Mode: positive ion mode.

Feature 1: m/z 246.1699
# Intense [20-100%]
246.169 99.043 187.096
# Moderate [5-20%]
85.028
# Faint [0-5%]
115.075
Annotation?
The ion is C12H24NO4+. (p = 1.00). Eluted at 171 s.
Peak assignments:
- m/z 85.028 C4H5O2+ (C8H19NO2 lost)
- m/z 99.043 C5H7O2+ (C7H17NO2 lost)
- m/z 115.075 C6H11O2+ (C6H13NO2 lost)
- m/z 187.096 C9H15O4+ (C3H9N lost)
- m/z 246.169 C12H24NO4+ (precursor)

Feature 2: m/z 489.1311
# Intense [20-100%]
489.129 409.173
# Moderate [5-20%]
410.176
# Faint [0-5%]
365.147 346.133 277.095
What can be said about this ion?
No annotation. Eluted at 174 s.

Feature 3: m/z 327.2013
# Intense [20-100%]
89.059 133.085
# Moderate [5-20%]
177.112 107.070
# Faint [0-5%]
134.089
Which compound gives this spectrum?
The ion is C14H31O8+. (p = 1.00). Eluted at 177 s.
Peak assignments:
- m/z 89.059 C4H9O2+
- m/z 107.070 C4H11O3+
- m/z 177.112 C8H17O4+ (C6H14O4 lost)

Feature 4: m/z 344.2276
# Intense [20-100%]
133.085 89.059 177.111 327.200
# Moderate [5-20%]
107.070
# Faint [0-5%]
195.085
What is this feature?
C14H30O8, seen as [M+NH4]+; assigned to heptaethylene glycol, OCCOCCOCCOCCOCCOCCOCCO. (p = 0.94). Eluted at 177 s.
Structure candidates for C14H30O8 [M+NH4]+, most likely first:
- heptaethylene glycol, OCCOCCOCCOCCOCCOCCOCCO: 0.94
- other: 0.06
Peak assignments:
- m/z 89.059 C4H9O2+ from *CCOCCO
- m/z 107.070 C4H11O3+ from *OCCOCCO
- m/z 177.111 C8H17O4+ from *CCOCCOCCOCCO
- m/z 327.200 C14H31O8+ (NH3 lost)

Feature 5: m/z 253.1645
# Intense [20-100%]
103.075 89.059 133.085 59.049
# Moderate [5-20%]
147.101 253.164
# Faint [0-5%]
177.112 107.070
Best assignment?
The ion is C11H25O6+. Likely class: Organooxygen compounds. (p = 1.00). Eluted at 179 s.
Peak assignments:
- m/z 59.049 C3H7O+ (C8H18O5 lost)
- m/z 89.059 C4H9O2+ (C7H16O4 lost)
- m/z 103.075 C5H11O2+ (C6H14O4 lost)
- m/z 107.070 C4H11O3+ (C7H14O3 lost)
- m/z 147.101 C7H15O3+ (C4H10O3 lost)
- m/z 177.112 C8H17O4+ (C3H8O2 lost)
- m/z 253.164 C11H25O6+ (precursor)

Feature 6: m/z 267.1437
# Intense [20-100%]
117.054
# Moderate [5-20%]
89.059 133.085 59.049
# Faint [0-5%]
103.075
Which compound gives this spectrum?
The ion is C11H23O7+. Likely class: Carboxylic acids and derivatives. (p = 1.00). Eluted at 182 s.
Peak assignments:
- m/z 59.049 C3H7O+
- m/z 89.059 C4H9O2+ (C7H14O5 lost)
- m/z 103.075 C5H11O2+ (C6H12O5 lost)
- m/z 117.054 C5H9O3+ (C6H14O4 lost)

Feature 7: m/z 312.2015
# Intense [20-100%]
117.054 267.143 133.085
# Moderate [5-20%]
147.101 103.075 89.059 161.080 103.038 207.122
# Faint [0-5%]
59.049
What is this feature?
Likely formula C13H26O7 ([M+NH4]+, ion C13H30NO7+). (p = 0.90). Eluted at 182 s.
Structure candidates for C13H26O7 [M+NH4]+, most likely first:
- CCOCCOCCOCCOCCOCC(=O)OC: 0.08
- CCOC(=O)CCOCCOCCOCCOCCO: 0.07
- other: 0.85
Peak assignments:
- m/z 59.049 C3H7O+
- m/z 89.059 C4H9O2+
- m/z 103.038 C4H7O3+
- m/z 103.075 C5H11O2+
- m/z 117.054 C5H9O3+ (C8H21NO4 lost)
- m/z 147.101 C7H15O3+ (C6H15NO4 lost)
- m/z 161.080 C7H13O4+ (C6H17NO3 lost)
- m/z 207.122 C9H19O5+ (C4H11NO2 lost)
- m/z 267.143 C11H23O7+ (C2H7N lost)

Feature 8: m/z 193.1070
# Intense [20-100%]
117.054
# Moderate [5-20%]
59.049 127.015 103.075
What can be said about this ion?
Likely formula C8H16O5 ([M+H]+, ion C8H17O5+). (p = 0.96). Eluted at 183 s.
Structure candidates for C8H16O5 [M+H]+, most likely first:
- 2-(2-methoxyethoxy)ethyl 2-methoxyacetate, COCCOCCOC(=O)COC: 0.08
- 2-(2-methoxyethoxy)ethyl 2-hydroxypropanoate, COCCOCCOC(=O)C(C)O: 0.04
- other: 0.88
Peak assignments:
- m/z 59.049 C3H7O+ (C5H10O4 lost)
- m/z 103.075 C5H11O2+ (C3H6O3 lost)
- m/z 117.054 C5H9O3+ (C3H8O2 lost)

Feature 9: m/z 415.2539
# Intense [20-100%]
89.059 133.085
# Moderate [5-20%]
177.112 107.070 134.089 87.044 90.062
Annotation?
Formula C18H38O10, ion [M+H]+. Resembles Nonaethylene glycol (OCCOCCOCCOCCOCCOCCOCCOCCOCCO) but not peak for peak; possibly an isomer. Compound class: Organooxygen compounds. Eluted at 187 s.
Peak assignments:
- m/z 87.044 C4H7O2+
- m/z 89.059 C4H9O2+
- m/z 107.070 C4H11O3+
- m/z 177.112 C8H17O4+

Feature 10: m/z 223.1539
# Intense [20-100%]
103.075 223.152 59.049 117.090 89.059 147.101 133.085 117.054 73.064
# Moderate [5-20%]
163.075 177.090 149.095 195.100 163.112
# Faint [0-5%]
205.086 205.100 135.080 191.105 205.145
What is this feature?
Likely formula C10H22O5 ([M+H]+, ion C10H23O5+). (p = 0.97). Eluted at 191 s.
Structure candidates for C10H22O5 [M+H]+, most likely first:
- Tetraglyme, COCCOCCOCCOCCOC: 0.17
- other: 0.83
Peak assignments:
- m/z 59.049 C3H7O+ (C7H16O4 lost)
- m/z 73.064 C4H9O+ (C6H14O4 lost)
- m/z 89.059 C4H9O2+ (C6H14O3 lost)
- m/z 103.075 C5H11O2+ (C5H12O3 lost)
- m/z 117.054 C5H9O3+ (C5H14O2 lost)
- m/z 117.090 C6H13O2+ (C4H10O3 lost)
- m/z 135.080 C9H11O+ (CH12O4 lost)
- m/z 147.101 C7H15O3+ (C3H8O2 lost)
- m/z 223.152 C10H23O5+ (precursor)

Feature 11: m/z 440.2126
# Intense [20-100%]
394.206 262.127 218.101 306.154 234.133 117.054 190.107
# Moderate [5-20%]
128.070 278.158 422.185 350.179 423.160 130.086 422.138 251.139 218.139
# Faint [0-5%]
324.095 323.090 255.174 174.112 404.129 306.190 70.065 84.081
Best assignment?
Unknown. Eluted at 192 s.

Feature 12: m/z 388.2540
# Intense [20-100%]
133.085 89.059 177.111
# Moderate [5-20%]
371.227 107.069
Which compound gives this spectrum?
C16H34O9, seen as [M+NH4]+; assigned to Octaethylene glycol, OCCOCCOCCOCCOCCOCCOCCOCCO. Likely class: Organooxygen compounds. (p = 0.90). Eluted at 193 s.
Structure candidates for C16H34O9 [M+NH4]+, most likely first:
- Octaethylene glycol, OCCOCCOCCOCCOCCOCCOCCOCCO: 0.90
- other: 0.10
Peak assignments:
- m/z 89.059 C4H9O2+ from *CCOCCO
- m/z 107.069 C4H11O3+ from *OCCOCCO
- m/z 177.111 C8H17O4+ from *CCOCCOCCOCCO
- m/z 371.227 C16H35O9+ (NH3 lost)

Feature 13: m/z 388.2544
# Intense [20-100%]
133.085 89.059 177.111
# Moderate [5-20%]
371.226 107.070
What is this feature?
C16H34O9, seen as [M+NH4]+; assigned to Octaethylene glycol, OCCOCCOCCOCCOCCOCCOCCOCCO. Likely class: Organooxygen compounds. (p = 0.90). Eluted at 194 s.
Structure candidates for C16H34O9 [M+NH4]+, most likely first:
- Octaethylene glycol, OCCOCCOCCOCCOCCOCCOCCOCCO: 0.90
- other: 0.10
Peak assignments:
- m/z 89.059 C4H9O2+ from *CCOCCO
- m/z 107.070 C4H11O3+ from *OCCOCCO
- m/z 177.111 C8H17O4+ from *CCOCCOCCOCCO
- m/z 371.226 C16H35O9+ (NH3 lost)

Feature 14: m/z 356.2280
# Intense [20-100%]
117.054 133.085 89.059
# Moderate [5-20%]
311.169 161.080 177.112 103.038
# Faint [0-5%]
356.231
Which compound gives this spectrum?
Likely formula C15H30O8 ([M+NH4]+, ion C15H34NO8+). (p = 0.96). Eluted at 204 s.
Structure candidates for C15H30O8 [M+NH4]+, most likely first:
- CCOCCOCCOCCOCCOCCOCC(=O)OC: 0.30
- CCOC(=O)CCOCCOCCOCCOCCOCCO: 0.04
- other: 0.66
Peak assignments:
- m/z 89.059 C4H9O2+
- m/z 103.038 C4H7O3+
- m/z 117.054 C5H9O3+
- m/z 161.080 C7H13O4+ (C8H21NO4 lost)
- m/z 177.112 C8H17O4+ (C7H17NO4 lost)
- m/z 311.169 C13H27O8+ (C2H7N lost)

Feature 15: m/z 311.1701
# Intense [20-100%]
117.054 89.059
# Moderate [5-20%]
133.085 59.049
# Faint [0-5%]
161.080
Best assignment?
The ion is C13H27O8+. Likely class: Carboxylic acids and derivatives. (p = 1.00). Eluted at 204 s.
Peak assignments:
- m/z 59.049 C3H7O+
- m/z 89.059 C4H9O2+
- m/z 117.054 C5H9O3+ (C8H18O5 lost)
- m/z 161.080 C7H13O4+ (C6H14O4 lost)

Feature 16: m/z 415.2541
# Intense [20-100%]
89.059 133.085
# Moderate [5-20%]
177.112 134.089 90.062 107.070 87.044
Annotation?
Level 3: C18H38O10 | [M+H]+ | Nonaethylene glycol or isomer | OCCOCCOCCOCCOCCOCCOCCOCCOCCO. Eluted at 206 s.
Peak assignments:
- m/z 87.044 C4H7O2+
- m/z 89.059 C4H9O2+
- m/z 107.070 C4H11O3+
- m/z 177.112 C8H17O4+

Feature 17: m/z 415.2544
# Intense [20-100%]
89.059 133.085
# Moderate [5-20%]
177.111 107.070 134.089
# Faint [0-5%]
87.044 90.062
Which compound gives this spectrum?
Tentative: Nonaethylene glycol (C18H38O10, [M+H]+), OCCOCCOCCOCCOCCOCCOCCOCCOCCO, or a close isomer. Eluted at 207 s.
Peak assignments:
- m/z 87.044 C4H7O2+
- m/z 89.059 C4H9O2+
- m/z 107.070 C4H11O3+
- m/z 177.111 C8H17O4+

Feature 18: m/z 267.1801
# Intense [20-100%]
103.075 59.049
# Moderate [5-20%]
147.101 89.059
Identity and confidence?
The ion is C12H27O6+. Likely class: Organooxygen compounds. (p = 1.00). Eluted at 210 s.
Peak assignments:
- m/z 59.049 C3H7O+
- m/z 89.059 C4H9O2+ (C8H18O4 lost)
- m/z 103.075 C5H11O2+ (C7H16O4 lost)
- m/z 147.101 C7H15O3+ (C5H12O3 lost)

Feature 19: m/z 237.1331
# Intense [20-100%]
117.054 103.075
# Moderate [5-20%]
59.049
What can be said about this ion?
Likely formula C10H20O6 ([M+H]+, ion C10H21O6+). Likely class: Carboxylic acids and derivatives. (p = 0.99). Eluted at 211 s.
Structure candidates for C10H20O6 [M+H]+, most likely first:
- methyl 2-[2-[2-(2-methoxyethoxy)ethoxy]ethoxy]acetate, COCCOCCOCCOCC(=O)OC: 0.39
- 2-[2-(2-methoxyethoxy)ethoxy]ethyl 2-methoxyacetate, COCCOCCOCCOC(=O)COC: 0.24
- other: 0.37
Peak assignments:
- m/z 59.049 C3H7O+ (C7H14O5 lost)
- m/z 103.075 C5H11O2+ (C5H10O4 lost)
- m/z 117.054 C5H9O3+ (C5H12O3 lost)

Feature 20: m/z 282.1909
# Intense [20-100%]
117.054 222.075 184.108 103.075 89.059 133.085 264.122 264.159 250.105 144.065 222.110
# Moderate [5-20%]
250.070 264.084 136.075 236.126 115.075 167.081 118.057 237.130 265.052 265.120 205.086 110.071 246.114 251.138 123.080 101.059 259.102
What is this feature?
The ion is C12H28NO6+. (p = 0.92). Eluted at 213 s.
Peak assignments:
- m/z 89.059 C4H9O2+ (C8H19NO4 lost)
- m/z 101.059 C5H9O2+ (C7H19NO4 lost)
- m/z 103.075 C5H11O2+ (C7H17NO4 lost)
- m/z 115.075 C6H11O2+ (C6H17NO4 lost)
- m/z 117.054 C5H9O3+ (C7H19NO3 lost)
- m/z 123.080 C8H11O+ (C4H17NO5 lost)

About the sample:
Source given for the study: environmental samples
Acquired on: LTQ Orbitrap Elite
Study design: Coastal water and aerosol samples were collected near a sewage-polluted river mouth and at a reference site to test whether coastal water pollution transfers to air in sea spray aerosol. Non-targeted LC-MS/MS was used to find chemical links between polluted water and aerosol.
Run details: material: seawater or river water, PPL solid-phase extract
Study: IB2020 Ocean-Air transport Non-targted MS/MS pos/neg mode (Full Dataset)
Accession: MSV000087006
